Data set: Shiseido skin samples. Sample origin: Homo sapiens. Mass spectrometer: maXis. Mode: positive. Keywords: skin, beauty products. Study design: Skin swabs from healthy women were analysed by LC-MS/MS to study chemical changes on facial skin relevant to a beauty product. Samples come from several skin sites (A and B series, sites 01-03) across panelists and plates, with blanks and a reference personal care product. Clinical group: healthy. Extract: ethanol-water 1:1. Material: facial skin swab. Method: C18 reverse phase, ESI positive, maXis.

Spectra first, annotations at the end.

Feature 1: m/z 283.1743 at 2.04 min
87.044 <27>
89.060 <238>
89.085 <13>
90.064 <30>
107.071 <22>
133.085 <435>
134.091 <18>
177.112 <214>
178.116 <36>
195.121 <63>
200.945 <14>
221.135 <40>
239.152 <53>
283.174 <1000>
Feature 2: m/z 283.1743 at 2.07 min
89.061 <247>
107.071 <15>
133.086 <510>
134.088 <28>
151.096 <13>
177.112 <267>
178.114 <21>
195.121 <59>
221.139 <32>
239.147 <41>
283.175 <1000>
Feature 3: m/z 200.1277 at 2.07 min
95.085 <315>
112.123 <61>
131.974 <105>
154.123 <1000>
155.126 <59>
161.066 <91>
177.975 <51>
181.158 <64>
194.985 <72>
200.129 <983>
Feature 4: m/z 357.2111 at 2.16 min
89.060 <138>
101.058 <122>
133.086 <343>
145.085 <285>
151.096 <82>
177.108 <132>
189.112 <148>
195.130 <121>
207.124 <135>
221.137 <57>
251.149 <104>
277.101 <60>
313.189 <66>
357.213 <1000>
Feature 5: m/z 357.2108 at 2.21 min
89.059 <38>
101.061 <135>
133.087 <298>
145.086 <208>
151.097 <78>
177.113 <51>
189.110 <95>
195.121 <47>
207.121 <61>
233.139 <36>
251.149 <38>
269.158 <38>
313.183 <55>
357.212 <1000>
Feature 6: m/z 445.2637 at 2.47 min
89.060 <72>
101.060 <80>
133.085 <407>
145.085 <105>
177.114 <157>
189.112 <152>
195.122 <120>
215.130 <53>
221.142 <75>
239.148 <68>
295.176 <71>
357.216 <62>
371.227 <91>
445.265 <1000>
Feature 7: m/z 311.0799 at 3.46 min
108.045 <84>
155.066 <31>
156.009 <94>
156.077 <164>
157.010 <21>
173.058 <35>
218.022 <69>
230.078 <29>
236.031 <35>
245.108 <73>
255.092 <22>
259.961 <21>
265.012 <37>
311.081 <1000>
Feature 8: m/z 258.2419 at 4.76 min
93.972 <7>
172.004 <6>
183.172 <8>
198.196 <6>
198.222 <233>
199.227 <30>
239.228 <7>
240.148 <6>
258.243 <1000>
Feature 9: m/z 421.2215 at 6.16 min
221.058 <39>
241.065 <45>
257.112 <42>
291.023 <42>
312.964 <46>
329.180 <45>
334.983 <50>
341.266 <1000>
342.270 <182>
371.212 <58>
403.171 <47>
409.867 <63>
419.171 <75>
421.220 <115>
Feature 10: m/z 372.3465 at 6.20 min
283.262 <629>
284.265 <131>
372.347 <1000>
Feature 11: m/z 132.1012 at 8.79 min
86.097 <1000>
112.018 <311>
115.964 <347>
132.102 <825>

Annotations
1 (283.1743): [M+H]+ of C12H26O7. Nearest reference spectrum Hexaethylene glycol, OCCOCCOCCOCCOCCOCCO; the fit is partial, so an isomer is as likely.
Peak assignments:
  283.174 C12H27O7+ (precursor)
  239.152 C10H23O6+
  195.121 C8H19O5+
  177.112 C8H17O4+
  133.085 C6H13O3+
  89.060 C4H9O2+
  87.044 C4H7O2+
2 (283.1743): Neutral formula C12H26O7 ([M+H]+); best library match Hexaethylene glycol, SMILES OCCOCCOCCOCCOCCOCCO.
Peak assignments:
  283.175 C12H27O7+ (precursor)
  239.147 C10H23O6+
  195.121 C8H19O5+ (piece *OCCOCCOCCOCCO)
  177.112 C8H17O4+ (piece *CCOCCOCCOCCO)
  151.096 C6H15O4+ (piece *OCCOCCOCCO)
  133.086 C6H13O3+ (piece *CCOCCOCCO)
  89.061 C4H9O2+ (piece *CCOCCO)
3 (200.1277): Ion C10H18NO3+, likely [M+H]+ of C10H17NO3; structure open.
Chance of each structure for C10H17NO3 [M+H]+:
  0.27 4-(acetamidomethyl)cyclohexane-1-carboxylic acid, CC(=O)NCC1CCC(C(=O)O)CC1
  0.07 1-acetamido-4-methylcyclohexane-1-carboxylic acid, CC(=O)NC1(C(=O)O)CCC(C)CC1
  0.06 2-acetamido-2-cyclohexylacetic acid, CC(=O)NC(C(=O)O)C1CCCCC1
  0.60 something else
Peak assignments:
  200.129 C10H18NO3+ (precursor)
  154.123 C9H16NO+
  95.085 C7H11+
4 (357.2111): Ion C15H33O9+, likely [M+H]+ of C15H32O9; structure open.
Chance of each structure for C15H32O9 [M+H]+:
  0.08 1,3-bis[2-[2-(2-hydroxyethoxy)ethoxy]ethoxy]propan-2-ol, OCCOCCOCCOCC(O)COCCOCCOCCO
  0.08 OCCOCCOCC(COCCOCCO)OCCOCCO
  0.04 OCCOCCOCCOCCOCCOCCOCC(O)CO
  0.80 something else
Peak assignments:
  357.213 C15H33O9+ (precursor)
  313.189 C13H29O8+
  251.149 C11H23O6+
  221.137 C10H21O5+
  207.124 C9H19O5+
  189.112 C9H17O4+
  151.096 C6H15O4+
  145.085 C7H13O3+
  133.086 C6H13O3+
  101.058 C5H9O2+
  89.060 C4H9O2+
5 (357.2108): Ion C15H33O9+, likely [M+H]+ of C15H32O9; structure open.
Chance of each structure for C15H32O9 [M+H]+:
  0.08 1,3-bis[2-[2-(2-hydroxyethoxy)ethoxy]ethoxy]propan-2-ol, OCCOCCOCCOCC(O)COCCOCCOCCO
  0.08 OCCOCCOCC(COCCOCCO)OCCOCCO
  0.04 OCCOCCOCCOCCOCCOCCOCC(O)CO
  0.80 something else
Peak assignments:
  357.212 C15H33O9+ (precursor)
  313.183 C13H29O8+
  269.158 C11H25O7+
  251.149 C11H23O6+
  207.121 C9H19O5+
  195.121 C8H19O5+
  177.113 C8H17O4+
  151.097 C6H15O4+
  145.086 C7H13O3+
  133.087 C6H13O3+
  101.061 C5H9O2+
  89.059 C4H9O2+
6 (445.2637): Ion C19H41O11+, likely [M+H]+ of C19H40O11; structure open. Estimated probability 0.91.
Peak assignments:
  445.265 C19H41O11+ (precursor)
  371.227 C16H35O9+
  357.216 C15H33O9+
  295.176 C13H27O7+
  239.148 C10H23O6+
  215.130 C11H19O4+
  195.122 C8H19O5+
  189.112 C9H17O4+
  177.114 C8H17O4+
  145.085 C7H13O3+
  133.085 C6H13O3+
  101.060 C5H9O2+
  89.060 C4H9O2+
7 (311.0799): C12H14N4O4S, [M+H]+: Sulfadimethoxine or an isomer (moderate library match). COc1cc(NS(=O)(=O)c2ccc(N)cc2)nc(OC)n1 Ambiguous: Sulfadoxine (COc1ncnc(NS(=O)(=O)c2ccc(N)cc2)c1OC) fits too. (Benzenoids / Benzene and substituted derivatives).
Peak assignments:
  311.081 C12H15N4O4S+ (precursor)
  156.077 C6H10N3O2+
  155.066 C7H11N2S+
  108.045 C6H6NO+
8 (258.2419): The ion is C15H32NO2+. Estimated probability 0.96.
Peak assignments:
  258.243 C15H32NO2+ (precursor)
  198.222 C13H28N+
9 (421.2215): Ion C18H38NaO7S+, likely [M+Na]+ of C18H38O7S; structure open. Likely class: Organic sulfuric acids and derivatives.
Chance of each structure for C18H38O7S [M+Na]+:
  0.51 2-[2-(2-dodecoxyethoxy)ethoxy]ethyl hydrogen sulfate, CCCCCCCCCCCCOCCOCCOCCOS(=O)(=O)O
  0.49 something else
Peak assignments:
  421.220 C18H38NaO7S+ (precursor)
  371.212 C16H35O7S+
  341.266 C18H38NaO4+
  329.180 C17H29O4S+
10 (372.3465): The ion is C22H46NO3+. Estimated probability 0.98.
Peak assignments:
  372.347 C22H46NO3+ (precursor)
  283.262 C18H35O2+
11 (132.1012): Ion C6H14NO2+, likely [M+H]+ of C6H13NO2; structure open. Likely class: Carboxylic acids and derivatives.
Chance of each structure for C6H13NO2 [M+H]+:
  0.30 Isoleucine, CCC(C)C(N)C(=O)O
  0.04 Leucine, CC(C)CC(N)C(=O)O
  0.66 something else
Peak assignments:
  132.102 C6H14NO2+ (precursor)
  86.097 C5H12N+
